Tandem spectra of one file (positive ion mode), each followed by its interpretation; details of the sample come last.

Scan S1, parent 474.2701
123.1171 27 C9H15+
220.1181 14 C9H18NO5+
260.1493 100 C12H22NO5+
286.1657 5 C14H24NO5+
474.2702 63 precursor
Annotation: Ion C23H40NO9+, likely [M+H]+ of C23H39NO9; structure open. Likely class: Carboxylic acids and derivatives. (p = 0.93). Retention time: 293 s.
Candidates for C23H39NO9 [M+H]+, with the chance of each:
COC(=O)CCC(=O)OCCOCCN1C(C)(C)CC(OC(=O)CCC(=O)OC)CC1(C)C (in silico): 0.22
something else: 0.78

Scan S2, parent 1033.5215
127.0396 19 C6H7O3+
141.0185 25 C6H5O4+
145.0496 13 C6H9O4+
149.1327 18 C11H17+
173.1326 14 C13H17+
187.0604 18 C8H11O5+
189.1642 19 C14H21+
201.1639 15 C15H21+
205.0709 15 C8H13O6+
407.3311 29 C29H43O+
419.3315 74 C30H43O+
425.3419 34 C29H45O2+
437.3413 100 C30H45O2+
455.3517 41 C30H47O3+
Annotation: Ion C50H81O22+, likely [M+H]+ of C50H80O22; structure open. (p = 0.91). Retention time: 293 s.

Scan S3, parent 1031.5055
85.0291 24 C4H5O2+
127.0393 26 C6H7O3+
141.0183 37 C6H5O4+
145.0496 39 C6H9O4+
187.1476 23 C14H19+
189.1638 45 C14H21+
201.1639 44 C15H21+
203.1795 49 C15H23+
205.0708 43 C8H13O6+
219.1745 22 C15H23O+
407.3313 85 C29H43O+
425.3432 25 C29H45O2+
435.3259 90 C30H43O2+
453.3363 100 C30H45O3+
Annotation: Ion formula C50H79O22+; adduct and structure open. (p = 0.99). Retention time: 296 s.

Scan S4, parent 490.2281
85.0290 22 C4H5O2+
97.0290 9 C5H5O2+
105.0186 21 C3H5O4+
109.0291 7 C6H5O2+
123.0807 100 C8H11O+
127.0391 30 C6H7O3+
145.0496 19 C6H9O4+
151.1117 5 C10H15O+
159.0294 5 C6H7O5+
163.0388 7 C9H7O3+
181.1224 18 C11H17O2+
207.1381 19 C13H19O2+
225.1486 60 C13H21O3+
231.0498 9 C9H11O7+
Annotation: Ion C22H36NO11+, likely [M+NH4]+ of C22H32O11; structure open. (p = 0.98). Retention time: 296 s.

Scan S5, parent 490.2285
85.0290 17 C4H5O2+
97.0290 4 C5H5O2+
105.0186 19 C3H5O4+
109.0287 6 C6H5O2+
123.0807 100 C8H11O+
127.0391 23 C6H7O3+
145.0497 12 C6H9O4+
159.0290 5 C6H7O5+
163.0388 4 C9H7O3+
181.1224 16 C11H17O2+
207.1378 17 C13H19O2+
225.1485 55 C13H21O3+
231.0502 8 C9H11O7+
Annotation: Ion C22H36NO11+, likely [M+NH4]+ of C22H32O11; structure open. (p = 0.98). Retention time: 297 s.

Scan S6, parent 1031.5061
85.0290 39 C4H5O2+
97.0288 6 C5H5O2+
109.0287 34 C6H5O2+
127.0392 43 C6H7O3+
141.0184 8 C6H5O4+
145.0493 11 C6H9O4+
169.0500 11 C8H9O4+
187.0605 10 C8H11O5+
189.1642 4 C14H21+
203.1790 4 C15H23+
205.0707 100 C8H13O6+
407.3284 10
435.3245 6
453.3367 11 C30H45O3+
Annotation: Ion formula C50H79O22+; adduct and structure open. (p = 0.99). Retention time: 299 s.

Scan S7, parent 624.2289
85.0290 12 C4H5O2+
127.0391 19 C6H7O3+
137.0598 64 C8H9O2+
145.0499 9 C6H9O4+
161.0599 8 C10H9O2+
163.0755 24 C10H11O2+
175.0755 100 C11H11O2+
187.0754 11 C12H11O2+
205.0858 9 C12H13O3+
235.0966 8 C13H15O4+
291.1019 11 C19H15O3+
311.1277 23 C19H19O4+
323.1278 28 C20H19O4+
341.1385 11 C20H21O5+
Annotation: Ion C29H38NO14+, likely [M+NH4]+ of C29H34O14; structure open. Likely class: Lignan glycosides. (p = 0.99). Retention time: 300 s.
Candidates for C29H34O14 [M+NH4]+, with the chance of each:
COc1cc(C2OCC3C(c4ccc(OC5OC(COC(=O)CC(=O)O)C(O)C(O)C5O)c(OC)c4)OCC23)ccc1O (in silico): 0.15
something else: 0.85

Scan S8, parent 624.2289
70.0658 9
85.0291 15 C4H5O2+
127.0393 25 C6H7O3+
137.0598 63 C8H9O2+
145.0498 12 C6H9O4+
163.0752 17 C10H11O2+
175.0755 100 C11H11O2+
187.0757 12 C12H11O2+
205.0861 14 C12H13O3+
235.0964 13 C13H15O4+
291.1011 10 C19H15O3+
311.1279 14 C19H19O4+
323.1279 30 C20H19O4+
341.1393 13 C20H21O5+
Annotation: Ion C29H38NO14+, likely [M+NH4]+ of C29H34O14; structure open. (p = 1.00). Retention time: 301 s.
Candidates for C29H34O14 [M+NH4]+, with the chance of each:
COc1cc(C2OCC3C(c4ccc(OC5OC(COC(=O)CC(=O)O)C(O)C(O)C5O)c(OC)c4)OCC23)ccc1O (in silico): 0.15
something else: 0.85

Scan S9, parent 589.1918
85.0289 20 C4H5O2+
109.0288 10 C6H5O2+
127.0392 20 C6H7O3+
137.0599 100 C8H9O2+
145.0498 11 C6H9O4+
161.0596 14 C10H9O2+
163.0753 15 C10H11O2+
175.0753 84 C11H11O2+
187.0756 7 C12H11O2+
199.0753 15 C13H11O2+
291.1010 26 C19H15O3+
311.1273 21 C19H19O4+
323.1281 60 C20H19O4+
325.1436 8 C20H21O4+
Annotation: Ion formula C29H33O13+; adduct and structure open. (p = 0.99). Retention time: 301 s.

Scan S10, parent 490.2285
85.0289 22 C4H5O2+
105.0187 15 C3H5O4+
109.0287 7 C6H5O2+
123.0807 96 C8H11O+
127.0390 33 C6H7O3+
145.0497 16 C6H9O4+
151.1121 15 C10H15O+
159.0286 10 C6H7O5+
163.0390 5 C9H7O3+
181.1224 19 C11H17O2+
207.1381 32 C13H19O2+
225.1486 100 C13H21O3+
225.1700 8
231.0502 15 C9H11O7+
Annotation: Ion C22H36NO11+, likely [M+NH4]+ of C22H32O11; structure open. (p = 0.98). Retention time: 302 s.

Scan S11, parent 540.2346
353.1147 4 C19H17N2O5+
367.1282 15 C20H19N2O5+
368.1374 5
480.2148 6
508.2083 100 C27H30N3O7+
540.2291 12 precursor
Annotation: Ion formula C28H34N3O8+; adduct and structure open. (p = 0.95). Retention time: 302 s.

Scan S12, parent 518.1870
85.0290 38 C4H5O2+
91.0547 54 C7H7+
97.0289 15 C5H5O2+
105.0186 22 C3H5O4+
109.0287 52 C6H5O2+
127.0391 100 C6H7O3+
145.0496 30 C6H9O4+
159.0288 14 C6H7O5+
213.0395 21 C9H9O6+
231.0500 41 C9H11O7+
249.0604 8 C9H13O8+
291.0711 14 C11H15O9+
375.0923 15 C15H19O11+
393.1028 9 C15H21O12+
Annotation: Ion C22H32NO13+, likely [M+NH4]+ of C22H28O13; structure open. (p = 0.98). Retention time: 303 s.

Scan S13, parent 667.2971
140.0706 17 C7H10NO2+
163.0387 14 C9H7O3+
166.0864 10 C9H12NO2+
287.1400 9 C16H19N2O3+
313.1541 6 C18H21N2O3+
450.2068 8
452.1599 8
452.2178 100 C25H30N3O5+
464.1820 7 C25H26N3O6+
478.1968 72 C26H28N3O6+
496.2093 8 C26H30N3O7+
510.2222 34
617.2646 21
635.2748 37
Annotation: Ion C34H43N4O10+, likely [M+H]+ of C34H42N4O10; structure open. Likely class: Tetrapyrroles and derivatives. (p = 0.97). Retention time: 304 s.
Candidates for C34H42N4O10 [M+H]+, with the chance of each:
COC(=O)C1C(=O)C2=C(C)C(CC3NC(=O)C(C)=C3CCO)=NC2C1c1[nH]c(CC2NC(=O)C(C(O)CO)=C2C)c(C)c1CCC(=O)O: 0.27
something else: 0.73

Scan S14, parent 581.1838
261.0732 4 C12H14NaO5+
315.1198 4 C16H20NaO5+
333.1307 27 C16H22NaO6+
495.1838 19 C22H32NaO11+
537.1945 84 C24H34NaO12+
581.1843 100 precursor
Annotation: Ion C25H34NaO14+, likely [M+Na]+ of C25H34O14; structure open. (p = 0.98). Retention time: 305 s.

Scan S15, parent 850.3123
127.0395 7 C6H7O3+
137.0601 5 C8H9O2+
167.0701 15 C9H11O3+
311.1273 16 C19H19O4+
319.0966 10 C20H15O4+
337.1075 34 C20H17O5+
339.1227 34 C20H19O5+
341.1389 5 C20H21O5+
351.1234 30 C21H19O5+
357.1333 11 C20H21O6+
369.1333 100 C21H21O6+
387.1439 5 C21H23O7+
635.1937 8
Annotation: Ion C40H52NO19+, likely [M+NH4]+ of C40H48O19; structure open. (p = 0.95). Retention time: 306 s.

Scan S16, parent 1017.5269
85.0290 58 C4H5O2+
97.0289 19 C5H5O2+
109.0287 29 C6H5O2+
127.0390 56 C6H7O3+
141.0182 24 C6H5O4+
145.0495 48 C6H9O4+
163.0602 20 C6H11O5+
171.0654 31 C8H11O4+
189.0755 23 C8H13O5+
205.0706 100 C8H13O6+
403.3359 17 C30H43+
409.3477 30 C29H45O+
421.3463 69 C30H45O+
439.3571 60 C30H47O2+
Annotation: Ion formula C50H81O21+; adduct and structure open. (p = 0.98). Retention time: 307 s.

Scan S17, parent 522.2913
81.0705 32 C6H9+
105.0187 22 C3H5O4+
105.0703 22 C8H9+
107.0859 16 C8H11+
109.1016 27 C8H13+
119.0858 63 C9H11+
123.1171 20 C9H15+
127.1120 34 C8H15O+
133.1013 32 C10H13+
135.1170 100 C10H15+
147.1169 25 C11H15+
161.1326 17 C12H17+
203.1796 92 C15H23+
221.1901 73 C15H25O+
Annotation: Ion C24H44NO11+, likely [M+NH4]+ of C24H40O11; structure open. (p = 0.95). Retention time: 307 s.

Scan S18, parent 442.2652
61.0293 8 C2H5O2+
69.0343 14 C4H5O+
73.0291 57 C3H5O2+
85.0290 82 C4H5O2+
97.0289 65 C5H5O2+
109.0287 7 C6H5O2+
115.0393 44 C5H7O3+
127.0392 50 C6H7O3+
133.0497 80 C5H9O4+
145.0497 100 C6H9O4+
163.0602 40 C6H11O5+
223.0605 9 C11H11O5+
241.0706 15 C11H13O6+
259.0813 12
Annotation: Neutral formula C19H36O10 ([M+NH4]+); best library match 2-octoxy-6-[[(2S,3R,4S,5R)-3,4,5-trihydroxyoxan-2-yl]oxymethyl]oxane-3,4,5-triol, SMILES CCCCCCCCOC1OC(COC2OCC(O)C(O)C2O)C(O)C(O)C1O. Isomers are not excluded. Retention time: 310 s.

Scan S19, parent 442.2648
61.0292 9 C2H5O2+
69.0342 17 C4H5O+
73.0291 61 C3H5O2+
85.0290 100 C4H5O2+
97.0289 70 C5H5O2+
109.0288 8 C6H5O2+
115.0393 52 C5H7O3+
127.0392 54 C6H7O3+
133.0497 80 C5H9O4+
145.0497 98 C6H9O4+
163.0602 40 C6H11O5+
223.0602 13 C11H11O5+
241.0708 17 C11H13O6+
259.0816 14
Annotation: C19H36O10, seen as [M+NH4]+. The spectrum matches 2-octoxy-6-[[(2S,3R,4S,5R)-3,4,5-trihydroxyoxan-2-yl]oxymethyl]oxane-3,4,5-triol, CCCCCCCCOC1OC(COC2OCC(O)C(O)C2O)C(O)C(O)C1O (MSI level 2). Regioisomers cannot be ruled out by MS2. Compound class: Fatty Acyls. Retention time: 312 s.

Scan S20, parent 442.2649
69.0343 19 C4H5O+
73.0291 41 C3H5O2+
85.0290 76 C4H5O2+
97.0290 55 C5H5O2+
102.0917 10
109.0290 9 C6H5O2+
115.0394 49 C5H7O3+
127.0394 38 C6H7O3+
133.0498 64 C5H9O4+
145.0496 100 C6H9O4+
163.0605 31 C6H11O5+
194.0642 8
202.1074 7 C9H16NO4+
216.1241 11 C10H18NO4+
Annotation: Ion formula C19H40NO10+; adduct and structure open. Likely class: Fatty Acyls. (p = 1.00). Retention time: 314 s.

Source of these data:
Organism listed for the study: Viridiplantae
Acquired on: Orbitrap Fusion
Sample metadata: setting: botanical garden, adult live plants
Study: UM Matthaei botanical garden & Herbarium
Keywords: Plant peptides
MassIVE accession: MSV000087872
